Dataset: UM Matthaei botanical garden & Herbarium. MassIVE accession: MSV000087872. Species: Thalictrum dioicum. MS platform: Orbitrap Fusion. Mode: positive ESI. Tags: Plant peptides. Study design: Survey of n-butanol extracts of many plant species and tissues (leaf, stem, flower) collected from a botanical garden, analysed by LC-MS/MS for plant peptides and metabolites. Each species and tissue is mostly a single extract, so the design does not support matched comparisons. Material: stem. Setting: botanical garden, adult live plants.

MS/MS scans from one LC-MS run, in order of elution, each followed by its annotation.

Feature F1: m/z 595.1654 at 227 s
**strong (above 10% of base peak)** 295.0597 [C17H11O5+], 307.0597 [C18H11O5+], 325.0703 [C18H13O6+], 337.0702 [C19H13O6+], 349.0703, 355.0809 [C19H15O7+], 379.0808, 391.0806, 403.0807, 409.0913, 421.0912, 427.1023 [C22H19O9+ loss of C5H12O6], 439.1022, 457.1126 [C23H21O10+ loss of C4H10O5], 463.1021 [C25H19O9+ loss of C2H12O6], 475.1224, 481.1125 [C25H21O10+ loss of C2H10O5], 499.1227 [C25H23O11+ loss of C2H8O4], 511.1228 [C26H23O11+ loss of CH8O4], 523.1230 [C27H23O11+ loss of H8O4], 541.1335 [C27H25O12+ loss of 3 H2O], 559.1439 [C27H27O13+ loss of 2 H2O]
C27H30O15, seen as [M+H]+. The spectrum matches Vicenin 2, c1cc(-c2cc(=O)c3c(O)c(C4OC(CO)C(O)C(O)C4O)c(O)c(C4OC(CO)C(O)C(O)C4O)c3o2)ccc1O (MSI level 2).

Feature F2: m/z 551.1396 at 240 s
**strong (above 10% of base peak)** 311.0551 [C17H11O6+], 341.0655 [C18H13O7+], 353.0652 [C19H13O7+ loss of C6H14O7], 365.0653, 395.0759, 407.0758 [C22H15O8+ loss of C3H12O6], 413.0863 [C21H17O9+ loss of C4H10O5], 425.0862 [C22H17O9+ loss of C3H10O5], 443.0970 [C22H19O10+ loss of C3H8O4], 449.0863 [C24H17O9+ loss of CH10O5], 461.0877 [C25H17O9+ loss of H10O5], 467.0971 [C24H19O10+ loss of CH8O4], 479.0973 [C25H19O10+ loss of H8O4], 485.1072 [C24H21O11+ loss of CH6O3], 497.1074 [C25H21O11+ loss of 3 H2O], 515.1184 [C25H23O12+ loss of 2 H2O], 533.1297 [C25H25O13+ loss of H2O]
**weak (below 10%)** 323.0542, 377.0652, 389.0651 [C22H13O7+ loss of C3H14O7], 431.0867, 437.0845
Ion C25H27O14+, likely [M+H]+ of C25H26O14; structure open.
Ranked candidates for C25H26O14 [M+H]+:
- 6,8-Di-C-arabionopyranosylluteolin, O=c1cc(-c2ccc(O)c(O)c2)oc2c(C3OCC(O)C(O)C3O)c(O)c(C3OCC(O)C(O)C3O)c(O)c12, p=20%
- other, p=80%

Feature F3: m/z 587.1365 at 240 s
**strong (above 10% of base peak)** 467.0939 [C22H20NaO10+ loss of C4H8O4], 479.0927, 497.1042, 509.1044 [C24H22NaO11+ loss of C2H6O3], 533.1049, 551.1155, 569.1260 [C26H26NaO13+ loss of H2O], 587.1365 [C26H28NaO14+ (precursor)]
**weak (below 10%)** 377.0611, 407.0732 [C20H16NaO8+ loss of C6H12O6], 437.0825, 449.0810, 461.0809, 473.0854, 491.0938, 527.1166 [C24H24NaO12+ loss of C2H4O2]
Tentative: Schaftoside (C26H28O14, [M+Na]+), O=c1cc(-c2ccc(O)cc2)oc2c(C3OCC(O)C(O)C3O)c(O)c(C3OC(CO)C(O)C(O)C3O)c(O)c12, or a close isomer. The spectrum does not separate it from Isoschaftoside (O=c1cc(-c2ccc(O)cc2)oc2c(C3OC(CO)C(O)C(O)C3O)c(O)c(C3OCC(O)C(O)C3O)c(O)c12).

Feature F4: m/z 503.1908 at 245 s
**strong (above 10% of base peak)** 85.0289 [C4H5O2+], 131.0492 [C9H7O+], 137.0597 [C8H9O2+], 161.0597 [C10H9O2+], 163.0753 [C10H11O2+], 175.0753 [C11H11O2+], 187.0753 [C12H11O2+], 311.1277 [C19H19O4+ loss of C7H12O6]
**weak (below 10%)** 69.0341, 97.0288 [C5H5O2+], 103.0546, 127.0391 [C6H7O3+], 145.0497, 217.0862, 251.1064, 279.1011 [C18H15O3+], 291.1016, 323.1266, 341.1356
Composition C26H31O10+; not identified further.

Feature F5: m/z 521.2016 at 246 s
**strong (above 10% of base peak)** 131.0492 [C9H7O+], 137.0597 [C8H9O2+], 163.0752 [C10H11O2+], 175.0751 [C11H11O2+], 193.0859 [C11H13O3+]
**weak (below 10%)** 103.0545 [C8H7+], 119.0492 [C8H7O+], 147.0438, 151.0751 [C9H11O2+], 161.0596 [C10H9O2+], 179.0700 [C10H11O3+], 181.0853, 219.1014
Composition C26H33O11+; not identified further.

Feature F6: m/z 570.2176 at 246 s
**strong (above 10% of base peak)** 131.0491 [C9H7O+], 137.0597 [C8H9O2+], 161.0598 [C10H9O2+], 162.0674 [C10H10O2+•], 163.0752 [C10H11O2+], 177.0545 [C10H9O3+], 201.0546 [C12H9O3+], 207.0658 [C11H11O4+], 219.0654 [C12H11O4+], 233.0809 [C13H13O4+], 323.0916, 325.1073, 355.1176
**weak (below 10%)** 164.0833, 179.0704 [C10H11O3+], 191.0701 [C11H11O3+], 193.0492 [C10H9O4+], 231.0653 [C13H11O4+], 334.7333, 337.1038, 343.1170 [C19H19O6+], 481.1689
Ion C26H36NO13+, likely [M+NH4]+ of C26H32O13; structure open.

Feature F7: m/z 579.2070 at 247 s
**strong (above 10% of base peak)** 167.0703 [C9H11O3+], 387.1430 [C21H23O7+ loss of C7H12O6], 417.1537 [C22H25O8+ loss of C6H10O5], 579.2059 [C28H35O13+ (precursor)]
**weak (below 10%)** 87.9679, 87.9858, 151.8628, 156.1651, 173.0600 [C11H9O2+], 181.0493 [C9H9O4+], 192.0129, 205.0847, 220.0701, 233.0805 [C13H13O4+], 235.0964 [C13H15O4+], 343.4245
Composition C28H35O13+; not identified further. Likely class: Lignan glycosides.
Ranked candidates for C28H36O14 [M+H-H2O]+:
- COc1cc(C2OCC3(OC4OC(CO)C(O)C(O)C4O)C(c4cc(OC)c(O)c(OC)c4)OCC23)cc(OC)c1O, p=15%
- other, p=85%

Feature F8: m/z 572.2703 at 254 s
**strong (above 10% of base peak)** 137.0597 [C8H9O2+], 151.0752 [C9H11O2+], 163.0753 [C10H11O2+], 167.0702 [C9H11O3+], 325.1438, 334.6825, 357.1690, 375.1807 [C21H27O6+ loss of C6H15NO6]
**weak (below 10%)** 63.9464, 82.9195, 94.8927, 117.9614, 131.0492 [C9H7O+], 175.0749 [C11H11O2+], 179.0701 [C10H11O3+], 193.0861 [C11H13O3+], 203.1071 [C13H15O2+], 219.1025 [C13H15O3+], 233.1170 [C14H17O3+], 293.1161, 314.7842, 334.7193
Ion C27H42NO12+, likely [M+NH4]+ of C27H38O12; structure open. Likely class: Lignan glycosides.
Ranked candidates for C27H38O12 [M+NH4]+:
- COc1cc(CC(COC2OC(CO)C(O)C(O)C2O)C(CO)Cc2cc(OC)c(O)c(OC)c2)ccc1O (in silico), p=11%
- COc1cc(CC(CO)C(COC2OC(CO)C(O)C(O)C2O)Cc2cc(OC)c(O)c(OC)c2)ccc1O (in silico), p=6%
- other, p=83%

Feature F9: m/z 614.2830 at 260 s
**strong (above 10% of base peak)** 167.0704 [C9H11O3+], 177.0547 [C10H9O3+], 181.0857 [C10H13O3+], 209.0808 [C11H13O4+], 417.1554
**weak (below 10%)** 137.0598, 149.0594 [C9H9O2+], 153.0908 [C9H13O2+], 163.0751 [C10H11O2+], 181.0489 [C9H9O4+], 193.0861 [C11H13O3+], 233.0811 [C13H13O4+], 235.0961 [C13H15O4+], 251.0902, 263.0911 [C14H15O5+], 266.1462, 334.7204, 334.7536, 339.1210, 371.1489, 386.7542, 435.1663
Ion C29H44NO13+, likely [M+NH4]+ of C29H40O13; structure open.

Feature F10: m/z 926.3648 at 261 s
**strong (above 10% of base peak)** 153.0546 [C8H9O3+], 163.0754 [C10H11O2+], 167.0704 [C9H11O3+], 175.0754 [C11H11O2+], 191.0702 [C11H11O3+], 307.0962 [C19H15O4+], 337.1065 [C20H17O5+], 339.1225 [C20H19O5+], 341.1373, 351.1222 [C21H19O5+], 357.1332 [C20H21O6+], 369.1328 [C21H21O6+], 387.1436 [C21H23O7+]
**weak (below 10%)** 137.0596 [C8H9O2+], 179.0702 [C10H11O3+], 187.0753 [C12H11O2+], 193.0856 [C11H13O3+], 309.1110, 319.0975 [C20H15O4+], 325.1052, 353.1367, 355.1525
Ion C43H60NO21+, likely [M+NH4]+ of C43H56O21; structure open.

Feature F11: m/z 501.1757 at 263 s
**strong (above 10% of base peak)** 163.0751 [C10H11O2+], 309.1112, 321.1116 [C20H17O4+ loss of C6H12O6], 323.1274 [C20H19O4+ loss of C6H10O6]
**weak (below 10%)** 83.0815, 85.0288 [C4H5O2+], 112.0059, 131.0490 [C9H7O+], 137.0232 [C7H5O3+], 137.0595 [C8H9O2+], 162.0760, 185.0589 [C12H9O2+], 316.7997, 321.1492 [C21H21O3+ loss of C5H8O7], 341.1231 [C16H21O8+ loss of C10H8O2]
Composition C26H29O10+; not identified further.

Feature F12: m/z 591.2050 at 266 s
**strong (above 10% of base peak)** 201.0368 [C6H10NaO6+], 203.0524 [C6H12NaO6+], 232.0704 [C11H13NaO4+•], 233.0784 [C11H14NaO4+], 381.1300 [C20H22NaO6+], 591.2042 [C27H36NaO13+ (precursor)]
**weak (below 10%)** 83.0107, 95.0106 [C3H4NaO2+], 112.0134, 113.0213 [C3H6NaO3+], 126.0287, 185.0421 [C6H10NaO5+], 202.0596, 215.0680, 334.7015, 334.7425, 351.1074, 411.1407 [C21H24NaO7+ loss of C6H12O6], 429.1517, 560.1835
Ion C27H36NaO13+, likely [M+Na]+ of C27H36O13; structure open.
Ranked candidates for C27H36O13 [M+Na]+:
- Guaiacylglycerol beta-sinapyl ether 7-O-glucoside, COc1cc(C(OC2OC(CO)C(O)C(O)C2O)C(CO)Oc2c(OC)cc(C=CCO)cc2OC)ccc1O, p=46%
- COc1cc(C=CCO)ccc1OC(CO)C(OC1OC(CO)C(O)C(O)C1O)c1cc(OC)c(O)c(OC)c1, p=13%
- Citrusin B, COc1cc(C(O)C(CO)Oc2c(OC)cc(C=CCO)cc2OC)ccc1OC1OC(CO)C(O)C(O)C1O, p=6%
- other, p=35%

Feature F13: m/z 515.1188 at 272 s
**strong (above 10% of base peak)** 153.0546 [C8H9O3+], 285.0387 [C15H9O6+], 299.0550 [C16H11O6+], 317.0648 [C16H13O7+ loss of C9H10O5], 334.7249, 345.0600 [C17H13O8+ loss of C8H10O4], 437.0875 [C23H17O9+ loss of C2H6O3], 465.0798, 469.1127 [C24H21O10+ loss of CH2O2], 497.1089 [C25H21O11+ loss of H2O]
**weak (below 10%)** 121.0288, 137.0232 [C7H5O3+], 151.0392 [C8H7O3+], 163.0394, 167.0341 [C8H7O4+], 179.0344 [C9H7O4+], 181.0479, 225.0388 [C10H9O6+], 271.0600 [C15H11O5+], 334.7801, 363.0703 [C17H15O9+ loss of C8H8O3], 419.0758 [C23H15O8+ loss of C2H8O4]
Composition C25H23O12+; not identified further.

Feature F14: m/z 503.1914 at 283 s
**strong (above 10% of base peak)** 85.0289 [C4H5O2+], 137.0597 [C8H9O2+], 161.0596 [C10H9O2+], 163.0753 [C10H11O2+], 175.0753 [C11H11O2+], 199.0753 [C13H11O2+], 279.1013 [C18H15O3+], 291.1013 [C19H15O3+], 311.1273 [C19H19O4+ loss of C7H12O6], 323.1274 [C20H19O4+ loss of C6H12O6]
**weak (below 10%)** 69.0342, 97.0288 [C5H5O2+], 127.0390 [C6H7O3+], 131.0492, 145.0494, 187.0752 [C12H11O2+], 251.1064 [C17H15O2+], 259.0753 [C18H11O2+], 263.1068 [C18H15O2+], 292.1096, 295.1326, 325.1440
Composition C26H31O10+; not identified further.

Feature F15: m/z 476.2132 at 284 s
**strong (above 10% of base peak)** 69.0342 [C4H5O+], 73.0290 [C3H5O2+], 85.0289 [C4H5O2+], 91.0394, 97.0288 [C5H5O2+], 115.0392 [C5H7O3+], 127.0390 [C6H7O3+], 133.0494 [C5H9O4+], 145.0494 [C6H9O4+], 163.0600 [C6H11O5+], 165.0910 [C10H13O2+], 259.0813 [C11H15O7+], 334.7369
**weak (below 10%)** 57.0343 [C3H5O+], 61.0291 [C2H5O2+], 109.0285 [C6H5O2+], 137.0592, 223.0597 [C11H11O5+], 241.0702 [C11H13O6+], 243.1019 [C15H15O3+], 261.1133 [C15H17O4+], 334.7741
Level 3: related to the [M+NH4]+ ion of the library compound, CC(C)=CCc1cc(OC2OC(COC3OCC(O)(CO)C3O)C(O)C(O)C2O)ccc1O, with -CH2 (-14.0157 Da). Ion C21H34NO11+, neutral C21H30O11. The formula is firmer than the structure.

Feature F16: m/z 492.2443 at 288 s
**strong (above 10% of base peak)** 58.0659, 95.0859 [C7H11+], 133.1012 [C10H13+], 151.1118 [C10H15O+], 173.1319 [C13H17+], 191.1429 [C13H19O+], 209.1534 [C13H21O2+], 334.7409
**weak (below 10%)** 82.9104, 82.9155, 121.1013 [C9H13+], 123.1171 [C9H15+], 152.1576, 163.1478 [C12H19+], 279.1008, 334.7053, 334.7808, 334.7996
Composition C22H38NO11+; not identified further.

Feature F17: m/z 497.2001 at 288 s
**strong (above 10% of base peak)** 289.0530 [C9H14NaO9+], 453.2094 [C21H34NaO9+ loss of CO2], 497.1995 [C22H34NaO11+ (precursor)]
**weak (below 10%)** 88.9430, 167.8881, 231.1363 [C13H20NaO2+], 245.0634 [C8H14NaO7+], 400.4419, 411.1973
Ion C22H34NaO11+, likely [M+Na]+ of C22H34O11; structure open.

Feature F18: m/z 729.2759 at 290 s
**strong (above 10% of base peak)** 137.0600 [C8H9O2+], 153.0547 [C8H9O3+], 163.0753 [C10H11O2+], 167.0703 [C9H11O3+], 307.0963 [C19H15O4+], 339.1226 [C20H19O5+], 351.1225 [C21H19O5+]
**weak (below 10%)** 131.0491 [C9H7O+], 161.0598 [C10H9O2+], 175.0757 [C11H11O2+], 179.0701 [C10H11O3+], 187.0751 [C12H11O2+], 216.0777, 229.0850, 279.1023 [C18H15O3+], 309.1115 [C19H17O4+], 319.0971 [C20H15O4+], 323.1272 [C20H19O4+], 334.7480, 341.1388 [C20H21O5+], 353.1372, 499.1757
Composition C37H45O15+; not identified further.

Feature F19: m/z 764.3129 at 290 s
**strong (above 10% of base peak)** 137.0598 [C8H9O2+], 153.0546 [C8H9O3+], 163.0753 [C10H11O2+], 167.0703 [C9H11O3+], 247.0963 [C14H15O4+], 325.1070 [C19H17O5+], 339.1221 [C20H19O5+], 341.1379 [C20H21O5+], 357.1331 [C20H21O6+]
**weak (below 10%)** 131.0495 [C9H7O+], 151.0753, 175.0756 [C11H11O2+], 179.0701 [C10H11O3+], 187.0748 [C12H11O2+], 205.0860 [C12H13O3+], 216.0774, 217.0852 [C13H13O3+], 297.1106, 307.0970 [C19H15O4+], 353.1377 [C21H21O5+], 369.1334 [C21H21O6+], 387.1442 [C21H23O7+]
Ion C37H50NO16+, likely [M+NH4]+ of C37H46O16; structure open.
Ranked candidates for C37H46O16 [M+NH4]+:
- COc1cc(C(O)C(CO)Oc2c(OC)cc(C3Oc4c(OC)cc(C=CCO)cc4C3COC3OC(CO)C(O)C(O)C3O)cc2OC)ccc1O, p=12%
- COc1cc(C(O)C(CO)Oc2c(OC)cc(C3Oc4c(OC)cc(C=CCO)cc4C3CO)cc2OC)ccc1OC1OC(CO)C(O)C(O)C1O (in silico), p=3%
- other, p=85%

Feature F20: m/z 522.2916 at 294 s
**strong (above 10% of base peak)** 133.1011 [C10H13+], 175.1481 [C13H19+], 193.1587 [C13H21O+], 334.7296, 334.7692
**weak (below 10%)** 56.0730, 57.8909, 82.9216, 135.1170 [C10H15+], 317.2560, 334.8531
Ion C24H44NO11+, likely [M+NH4]+ of C24H40O11; structure open.
